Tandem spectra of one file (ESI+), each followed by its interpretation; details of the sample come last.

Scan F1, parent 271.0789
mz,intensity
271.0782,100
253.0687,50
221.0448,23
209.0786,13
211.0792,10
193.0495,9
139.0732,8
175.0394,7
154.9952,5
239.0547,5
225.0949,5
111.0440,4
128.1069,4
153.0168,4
Likely formula C10H16O7 ([M+Na]+, ion C10H16NaO7+). Retention time: 314 s.
Annotated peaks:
- 111.0440 C6H7O2+
- 139.0732 C6H12NaO2+
- 153.0168 C5H6NaO4+
- 154.9952 C4H4NaO5+
- 175.0394 C10H7O3+
- 193.0495 C10H9O4+
- 209.0786 C9H14NaO4+
- 253.0687 C10H14NaO6+
- 271.0782 C10H16NaO7+ precursor

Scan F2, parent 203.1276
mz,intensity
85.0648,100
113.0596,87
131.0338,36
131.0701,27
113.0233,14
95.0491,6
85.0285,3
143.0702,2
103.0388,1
The ion is C10H19O4+. Retention time: 295 s.
Annotated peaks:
- 85.0648 C5H9O+
- 95.0491 C6H7O+
- 113.0596 C6H9O2+
- 131.0338 C5H7O4+
- 131.0701 C6H11O3+

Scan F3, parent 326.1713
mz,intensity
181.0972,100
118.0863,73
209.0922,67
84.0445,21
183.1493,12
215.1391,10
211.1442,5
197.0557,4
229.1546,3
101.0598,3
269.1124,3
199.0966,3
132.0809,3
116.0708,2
Likely formula C15H23N3O5 ([M+H]+, ion C15H24N3O5+). Retention time: 310 s.
Annotated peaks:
- 84.0445 C4H6NO+
- 118.0863 C5H12NO2+
- 181.0972 C9H13N2O2+
- 183.1493 C10H19N2O+
- 197.0557 C8H9N2O4+
- 209.0922 C10H13N2O3+
- 211.1442 C11H19N2O2+
- 215.1391 C10H19N2O3+
Chance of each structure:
- CC(C)C(NC(=O)C1CCCN1C(=O)C1CCC(=O)N1)C(=O)O as [M+H]+ (in silico), p=0.16
- Glu-Pro-Val, CC(C)C(NC(=O)C1CCCN1C(=O)C(N)CCC(=O)O)C(=O)O as [M+H-H2O]+, p=0.08
- not listed, p=0.76

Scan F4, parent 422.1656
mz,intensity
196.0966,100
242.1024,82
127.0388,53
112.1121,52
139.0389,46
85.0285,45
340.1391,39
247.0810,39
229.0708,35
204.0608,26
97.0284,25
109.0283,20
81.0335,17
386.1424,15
The ion is C17H28NO11+. Retention time: 317 s.
Annotated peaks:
- 81.0335 C5H5O+
- 85.0285 C4H5O2+
- 97.0284 C5H5O2+
- 109.0283 C6H5O2+
- 112.1121 C7H14N+
- 127.0388 C6H7O3+
- 139.0389 C7H7O3+
- 196.0966 C10H14NO3+
- 229.0708 C10H13O6+
- 242.1024 C11H16NO5+
- 247.0810 C10H15O7+
- 340.1391 C16H22NO7+

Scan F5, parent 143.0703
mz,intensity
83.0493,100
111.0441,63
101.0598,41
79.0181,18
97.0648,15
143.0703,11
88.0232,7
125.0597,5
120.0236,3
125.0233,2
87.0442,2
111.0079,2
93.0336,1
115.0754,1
The ion is C7H11O3+. May be an in-source fragment. Retention time: 312 s.
Annotated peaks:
- 79.0181 C5H3O+
- 83.0493 C5H7O+
- 97.0648 C6H9O+
- 101.0598 C5H9O2+
- 111.0441 C6H7O2+
- 125.0597 C7H9O2+
- 143.0703 C7H11O3+ precursor

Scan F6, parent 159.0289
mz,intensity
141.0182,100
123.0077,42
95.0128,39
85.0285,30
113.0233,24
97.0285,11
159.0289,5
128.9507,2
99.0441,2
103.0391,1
The ion is C6H7O5+. Retention time: 307 s.
Annotated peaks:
- 85.0285 C4H5O2+
- 95.0128 C5H3O2+
- 97.0285 C5H5O2+
- 113.0233 C5H5O3+
- 141.0182 C6H5O4+
- 159.0289 C6H7O5+ precursor

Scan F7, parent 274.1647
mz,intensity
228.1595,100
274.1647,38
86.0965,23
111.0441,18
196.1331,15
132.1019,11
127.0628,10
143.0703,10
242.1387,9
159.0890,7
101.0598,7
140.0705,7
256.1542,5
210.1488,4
Likely formula C13H23NO5 ([M+H]+, ion C13H24NO5+). Class: Carboxylic acids and derivatives. Retention time: 323 s.
Annotated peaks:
- 86.0965 C5H12N+
- 101.0598 C5H9O2+
- 111.0441 C6H7O2+
- 132.1019 C6H14NO2+
- 140.0705 C7H10NO2+
- 143.0703 C7H11O3+
- 196.1331 C11H18NO2+
- 228.1595 C12H22NO3+
- 242.1387 C12H20NO4+
- 256.1542 C13H22NO4+
- 274.1647 C13H24NO5+ precursor

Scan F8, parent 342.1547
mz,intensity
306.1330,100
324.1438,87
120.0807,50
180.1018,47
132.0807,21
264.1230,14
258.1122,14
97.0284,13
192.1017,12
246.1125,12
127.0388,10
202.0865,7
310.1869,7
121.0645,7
Level 3: related to the [M+H]+ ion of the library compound, O=CC(NC(Cc1ccccc1)C(=O)O)C(O)C(O)C(O)CO, with +CH2 (+14.0157 Da). So [M+H]+ of C16H23NO7. Treat the relationship as a lead only. Retention time: 292 s.
Annotated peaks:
- 97.0284 C5H5O2+
- 120.0807 C8H10N+
- 121.0645 C8H9O+
- 127.0388 C6H7O3+
- 132.0807 C9H10N+
- 180.1018 C10H14NO2+
- 192.1017 C11H14NO2+
- 246.1125 C14H16NO3+
- 258.1122 C15H16NO3+
- 264.1230 C14H18NO4+
- 306.1330 C16H20NO5+
- 324.1438 C16H22NO6+

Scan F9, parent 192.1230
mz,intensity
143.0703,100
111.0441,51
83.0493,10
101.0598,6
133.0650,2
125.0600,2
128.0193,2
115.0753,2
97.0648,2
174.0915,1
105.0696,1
The ion is C8H18NO4+. Retention time: 313 s.
Annotated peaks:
- 83.0493 C5H7O+
- 101.0598 C5H9O2+
- 111.0441 C6H7O2+
- 143.0703 C7H11O3+

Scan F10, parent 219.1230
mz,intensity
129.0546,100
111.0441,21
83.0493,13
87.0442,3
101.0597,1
Likely formula C10H18O5 ([M+H]+, ion C10H19O5+). Retention time: 321 s.
Annotated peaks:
- 83.0493 C5H7O+
- 111.0441 C6H7O2+
- 129.0546 C6H9O3+
Chance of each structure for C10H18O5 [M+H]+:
- 6-(2-hydroxybutoxy)-6-oxohexanoic acid, CCC(O)COC(=O)CCCCC(=O)O, p=0.24
- 6-(3-hydroxybutoxy)-6-oxohexanoic acid, CC(O)CCOC(=O)CCCCC(=O)O, p=0.12
- 6-(3-hydroxybutan-2-yloxy)-6-oxohexanoic acid, CC(O)C(C)OC(=O)CCCCC(=O)O, p=0.06
- not listed, p=0.58

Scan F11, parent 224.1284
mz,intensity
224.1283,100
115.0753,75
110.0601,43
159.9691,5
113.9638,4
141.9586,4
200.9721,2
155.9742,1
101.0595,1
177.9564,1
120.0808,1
The ion is C12H18NO3+. Retention time: 313 s.
Annotated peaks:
- 110.0601 C6H8NO+
- 115.0753 C6H11O2+
- 224.1283 C12H18NO3+ precursor

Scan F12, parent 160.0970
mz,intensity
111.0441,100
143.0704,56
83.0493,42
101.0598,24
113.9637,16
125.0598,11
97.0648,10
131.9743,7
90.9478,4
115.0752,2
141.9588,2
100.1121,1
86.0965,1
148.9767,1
Likely formula C7H10O3 ([M+NH4]+, ion C7H14NO3+). Retention time: 313 s.
Annotated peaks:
- 83.0493 C5H7O+
- 97.0648 C6H9O+
- 101.0598 C5H9O2+
- 111.0441 C6H7O2+
- 125.0598 C7H9O2+
- 143.0704 C7H11O3+

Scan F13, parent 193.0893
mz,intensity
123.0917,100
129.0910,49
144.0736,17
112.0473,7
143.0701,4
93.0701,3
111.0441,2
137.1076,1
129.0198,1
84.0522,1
Not annotated. Retention time: 312 s.

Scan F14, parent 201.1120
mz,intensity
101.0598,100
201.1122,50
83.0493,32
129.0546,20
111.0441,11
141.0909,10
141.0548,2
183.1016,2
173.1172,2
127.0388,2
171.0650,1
The ion is C10H17O4+. Retention time: 304 s.
Annotated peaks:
- 83.0493 C5H7O+
- 101.0598 C5H9O2+
- 111.0441 C6H7O2+
- 129.0546 C6H9O3+
- 141.0909 C8H13O2+
- 201.1122 C10H17O4+ precursor

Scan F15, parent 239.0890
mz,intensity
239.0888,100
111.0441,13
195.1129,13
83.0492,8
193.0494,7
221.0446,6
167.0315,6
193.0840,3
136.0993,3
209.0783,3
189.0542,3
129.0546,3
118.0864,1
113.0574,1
The ion is C10H16NaO5+. This ion alone may not settle the call. Retention time: 293 s.
Annotated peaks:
- 83.0492 C5H7O+
- 111.0441 C6H7O2+
- 113.0574 C4H10NaO2+
- 129.0546 C6H9O3+
- 167.0315 C6H8NaO4+
- 193.0840 C9H14NaO3+
- 209.0783 C9H14NaO4+
- 239.0888 C10H16NaO5+ precursor

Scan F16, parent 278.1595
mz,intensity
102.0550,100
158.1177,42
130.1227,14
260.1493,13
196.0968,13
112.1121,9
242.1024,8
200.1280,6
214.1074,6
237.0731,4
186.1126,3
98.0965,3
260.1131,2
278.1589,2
Likely formula C12H23NO6 ([M+H]+, ion C12H24NO6+). Class: Carboxylic acids and derivatives. Retention time: 314 s.
Annotated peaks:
- 102.0550 C4H8NO2+
- 112.1121 C7H14N+
- 130.1227 C7H16NO+
- 158.1177 C8H16NO2+
- 196.0968 C10H14NO3+
- 200.1280 C10H18NO3+
- 214.1074 C10H16NO4+
- 260.1493 C12H22NO5+
- 278.1589 C12H24NO6+ precursor

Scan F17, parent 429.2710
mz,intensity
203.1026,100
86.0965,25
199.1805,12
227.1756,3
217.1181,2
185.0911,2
Likely formula C20H36N4O6 ([M+H]+, ion C20H37N4O6+). Class: Polypeptides. Retention time: 312 s.
Annotated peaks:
- 86.0965 C5H12N+
- 199.1805 C11H23N2O+
- 203.1026 C8H15N2O4+

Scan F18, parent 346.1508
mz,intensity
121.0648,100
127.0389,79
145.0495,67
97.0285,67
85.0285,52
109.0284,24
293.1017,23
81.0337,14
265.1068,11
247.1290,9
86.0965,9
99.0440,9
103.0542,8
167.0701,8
Likely formula C15H20O8 ([M+NH4]+, ion C15H24NO8+). Retention time: 294 s.
Annotated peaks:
- 81.0337 C5H5O+
- 85.0285 C4H5O2+
- 97.0285 C5H5O2+
- 99.0440 C5H7O2+
- 103.0542 C8H7+
- 109.0284 C6H5O2+
- 121.0648 C8H9O+
- 127.0389 C6H7O3+
- 145.0495 C6H9O4+
- 167.0701 C9H11O3+
- 265.1068 C14H17O5+
- 293.1017 C15H17O6+
Chance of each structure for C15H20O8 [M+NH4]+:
- 3-phenyllactyl-glucose, O=C(OC1OC(CO)C(O)C(O)C1O)C(O)Cc1ccccc1, p=0.14
- O=C(O)C(Cc1ccccc1)OC1OC(CO)C(O)C(O)C1O (in silico), p=0.06
- O=C(O)C(COC1OC(CO)C(O)C(O)C1O)c1ccccc1, p=0.03
- not listed, p=0.77

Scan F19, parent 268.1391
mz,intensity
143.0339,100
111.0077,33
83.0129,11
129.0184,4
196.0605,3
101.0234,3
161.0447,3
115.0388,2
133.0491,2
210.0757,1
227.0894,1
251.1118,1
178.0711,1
Likely formula C10H18O7 ([M+NH4]+, ion C10H22NO7+). Retention time: 311 s.
Annotated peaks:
- 83.0129 C4H3O2+
- 111.0077 C5H3O3+
- 143.0339 C6H7O4+

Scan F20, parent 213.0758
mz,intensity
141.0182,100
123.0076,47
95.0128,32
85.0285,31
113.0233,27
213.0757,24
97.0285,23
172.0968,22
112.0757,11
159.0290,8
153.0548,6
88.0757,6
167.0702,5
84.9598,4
The ion is C10H13O5+. Retention time: 307 s.
Annotated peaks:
- 85.0285 C4H5O2+
- 95.0128 C5H3O2+
- 97.0285 C5H5O2+
- 113.0233 C5H5O3+
- 141.0182 C6H5O4+
- 153.0548 C8H9O3+
- 159.0290 C6H7O5+
- 167.0702 C9H11O3+
- 213.0757 C10H13O5+ precursor

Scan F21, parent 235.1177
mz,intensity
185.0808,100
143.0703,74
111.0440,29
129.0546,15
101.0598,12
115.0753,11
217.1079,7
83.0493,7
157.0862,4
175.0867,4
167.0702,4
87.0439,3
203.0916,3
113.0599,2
Likely formula C10H18O6 ([M+H]+, ion C10H19O6+). Retention time: 295 s.
Annotated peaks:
- 83.0493 C5H7O+
- 101.0598 C5H9O2+
- 111.0440 C6H7O2+
- 115.0753 C6H11O2+
- 129.0546 C6H9O3+
- 143.0703 C7H11O3+
- 185.0808 C9H13O4+
- 217.1079 C10H17O5+

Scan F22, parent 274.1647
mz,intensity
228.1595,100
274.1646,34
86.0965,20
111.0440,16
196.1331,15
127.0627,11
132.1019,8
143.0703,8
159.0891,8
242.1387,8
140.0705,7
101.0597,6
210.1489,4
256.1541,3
Likely formula C13H23NO5 ([M+H]+, ion C13H24NO5+). Class: Carboxylic acids and derivatives. Retention time: 297 s.
Annotated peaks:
- 86.0965 C5H12N+
- 101.0597 C5H9O2+
- 111.0440 C6H7O2+
- 132.1019 C6H14NO2+
- 140.0705 C7H10NO2+
- 143.0703 C7H11O3+
- 196.1331 C11H18NO2+
- 228.1595 C12H22NO3+
- 242.1387 C12H20NO4+
- 274.1646 C13H24NO5+ precursor

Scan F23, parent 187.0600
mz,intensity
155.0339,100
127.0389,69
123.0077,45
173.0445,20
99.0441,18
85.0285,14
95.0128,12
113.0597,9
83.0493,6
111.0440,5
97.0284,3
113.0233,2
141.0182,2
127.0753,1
Likely formula C8H10O5 ([M+H]+, ion C8H11O5+). Retention time: 319 s.
Annotated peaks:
- 83.0493 C5H7O+
- 85.0285 C4H5O2+
- 95.0128 C5H3O2+
- 99.0441 C5H7O2+
- 111.0440 C6H7O2+
- 113.0597 C6H9O2+
- 127.0389 C6H7O3+
- 155.0339 C7H7O4+
- 173.0445 C7H9O5+
Chance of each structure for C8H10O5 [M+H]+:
- COC(=O)C1=CC(=O)OC1(C)OC (in silico), p=0.05
- methyl (E)-3-[(E)-3-methoxy-3-oxoprop-1-enoxy]prop-2-enoate, COC(=O)C=COC=CC(=O)OC, p=0.04
- dimethyl 2-formylcyclopropane-1,1-dicarboxylate, COC(=O)C1(C(=O)OC)CC1C=O, p=0.03
- not listed, p=0.88

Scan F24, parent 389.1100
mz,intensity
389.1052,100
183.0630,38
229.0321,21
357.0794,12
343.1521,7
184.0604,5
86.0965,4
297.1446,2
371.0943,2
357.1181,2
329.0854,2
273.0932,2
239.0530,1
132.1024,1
Unassigned. Retention time: 314 s.

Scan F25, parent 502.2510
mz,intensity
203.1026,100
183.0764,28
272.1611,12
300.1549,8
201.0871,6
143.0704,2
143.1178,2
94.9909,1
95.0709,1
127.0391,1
Likely formula C21H35N5O9 ([M+H]+, ion C21H36N5O9+). Retention time: 309 s.
Annotated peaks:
- 183.0764 C8H11N2O3+
- 201.0871 C8H13N2O4+
- 203.1026 C8H15N2O4+
- 272.1611 C12H22N3O4+
- 300.1549 C13H22N3O5+

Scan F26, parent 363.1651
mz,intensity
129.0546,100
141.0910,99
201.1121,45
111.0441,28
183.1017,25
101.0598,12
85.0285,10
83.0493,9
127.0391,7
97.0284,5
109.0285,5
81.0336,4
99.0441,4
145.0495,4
The ion is C16H27O9+. Retention time: 305 s.
Annotated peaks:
- 81.0336 C5H5O+
- 83.0493 C5H7O+
- 85.0285 C4H5O2+
- 97.0284 C5H5O2+
- 99.0441 C5H7O2+
- 101.0598 C5H9O2+
- 109.0285 C6H5O2+
- 111.0441 C6H7O2+
- 127.0391 C6H7O3+
- 129.0546 C6H9O3+
- 141.0910 C8H13O2+
- 183.1017 C10H15O3+
- 201.1121 C10H17O4+

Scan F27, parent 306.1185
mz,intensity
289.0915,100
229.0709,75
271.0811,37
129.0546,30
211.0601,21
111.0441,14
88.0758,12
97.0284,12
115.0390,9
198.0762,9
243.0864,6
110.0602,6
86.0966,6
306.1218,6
The ion is C12H20NO8+. Retention time: 314 s.
Annotated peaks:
- 97.0284 C5H5O2+
- 111.0441 C6H7O2+
- 115.0390 C5H7O3+
- 129.0546 C6H9O3+
- 198.0762 C9H12NO4+
- 211.0601 C10H11O5+
- 229.0709 C10H13O6+
- 243.0864 C11H15O6+
- 271.0811 C12H15O7+
- 289.0915 C12H17O8+
- 306.1218 C12H20NO8+ precursor

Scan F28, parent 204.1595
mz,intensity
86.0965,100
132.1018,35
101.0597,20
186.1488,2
Likely formula C10H21NO3 ([M+H]+, ion C10H22NO3+). Class: Carboxylic acids and derivatives. Retention time: 306 s.
Annotated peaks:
- 86.0965 C5H12N+
- 101.0597 C5H9O2+
- 132.1018 C6H14NO2+

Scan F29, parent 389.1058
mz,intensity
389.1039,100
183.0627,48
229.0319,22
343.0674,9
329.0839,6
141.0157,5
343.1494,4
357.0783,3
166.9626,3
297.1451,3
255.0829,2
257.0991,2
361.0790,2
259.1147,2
Likely formula C14H22O11 ([M+Na]+, ion C14H22NaO11+). Retention time: 302 s.
Annotated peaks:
- 141.0157 C4H6NaO4+
- 183.0627 C7H12NaO4+
- 229.0319 C7H10NaO7+
- 255.0829 C10H16NaO6+
- 257.0991 C10H18NaO6+
- 329.0839 C12H18NaO9+
- 357.0783 C13H18NaO10+
- 389.1039 C14H22NaO11+ precursor

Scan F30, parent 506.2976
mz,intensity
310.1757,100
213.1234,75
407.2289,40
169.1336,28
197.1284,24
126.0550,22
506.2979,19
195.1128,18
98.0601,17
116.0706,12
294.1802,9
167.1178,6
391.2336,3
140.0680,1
Likely formula C25H39N5O6 ([M+H]+, ion C25H40N5O6+). Class: Polypeptides. Retention time: 308 s.
Annotated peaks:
- 98.0601 C5H8NO+
- 116.0706 C5H10NO2+
- 126.0550 C6H8NO2+
- 167.1178 C9H15N2O+
- 169.1336 C9H17N2O+
- 195.1128 C10H15N2O2+
- 197.1284 C10H17N2O2+
- 213.1234 C10H17N2O3+
- 294.1802 C15H24N3O3+
- 310.1757 C15H24N3O4+
- 407.2289 C20H31N4O5+
- 506.2979 C25H40N5O6+ precursor
Chance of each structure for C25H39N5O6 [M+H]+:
- CC(C)C(N)C(=O)N1CCCC1C(=O)N1CCCC1C(=O)N1CCCC1C(=O)N1CCCC1C(=O)O (in silico), p=0.20
- not listed, p=0.80

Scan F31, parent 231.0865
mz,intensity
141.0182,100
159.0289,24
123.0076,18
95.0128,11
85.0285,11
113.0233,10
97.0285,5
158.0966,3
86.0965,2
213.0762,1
The ion is C10H15O6+. Retention time: 308 s.
Annotated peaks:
- 85.0285 C4H5O2+
- 95.0128 C5H3O2+
- 97.0285 C5H5O2+
- 113.0233 C5H5O3+
- 141.0182 C6H5O4+
- 159.0289 C6H7O5+

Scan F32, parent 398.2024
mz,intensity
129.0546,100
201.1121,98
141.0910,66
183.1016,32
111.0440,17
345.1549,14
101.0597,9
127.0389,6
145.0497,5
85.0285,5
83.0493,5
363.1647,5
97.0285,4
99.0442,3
Likely formula C16H28O10 ([M+NH4]+, ion C16H32NO10+). Retention time: 304 s.
Annotated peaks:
- 83.0493 C5H7O+
- 85.0285 C4H5O2+
- 97.0285 C5H5O2+
- 101.0597 C5H9O2+
- 111.0440 C6H7O2+
- 127.0389 C6H7O3+
- 129.0546 C6H9O3+
- 141.0910 C8H13O2+
- 145.0497 C6H9O4+
- 183.1016 C10H15O3+
- 201.1121 C10H17O4+
- 345.1549 C16H25O8+
- 363.1647 C16H27O9+

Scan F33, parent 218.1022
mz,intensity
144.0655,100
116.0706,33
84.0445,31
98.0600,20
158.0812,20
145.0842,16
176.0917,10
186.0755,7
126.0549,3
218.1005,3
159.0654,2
Likely formula C9H15NO5 ([M+H]+, ion C9H16NO5+). Class: Carboxylic acids and derivatives. Retention time: 289 s.
Annotated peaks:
- 84.0445 C4H6NO+
- 98.0600 C5H8NO+
- 116.0706 C5H10NO2+
- 144.0655 C6H10NO3+
- 158.0812 C7H12NO3+
- 176.0917 C7H14NO4+
- 186.0755 C8H12NO4+
- 218.1005 C9H16NO5+ precursor
Chance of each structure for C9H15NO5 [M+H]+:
- dimethyl (2S)-2-acetamidopentanedioate, COC(=O)CCC(NC(C)=O)C(=O)OC, p=0.17
- 2-(propanoylamino)hexanedioic acid, CCC(=O)NC(CCCC(=O)O)C(=O)O (in silico), p=0.05
- not listed, p=0.78

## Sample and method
Source: Serratia plymuthica
MS platform: Q-Exactive
Preparation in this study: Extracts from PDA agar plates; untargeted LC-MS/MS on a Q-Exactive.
Treatment: monoculture
Medium: PDA agar
Study: Fusarium - Serratia Interaction
Keywords: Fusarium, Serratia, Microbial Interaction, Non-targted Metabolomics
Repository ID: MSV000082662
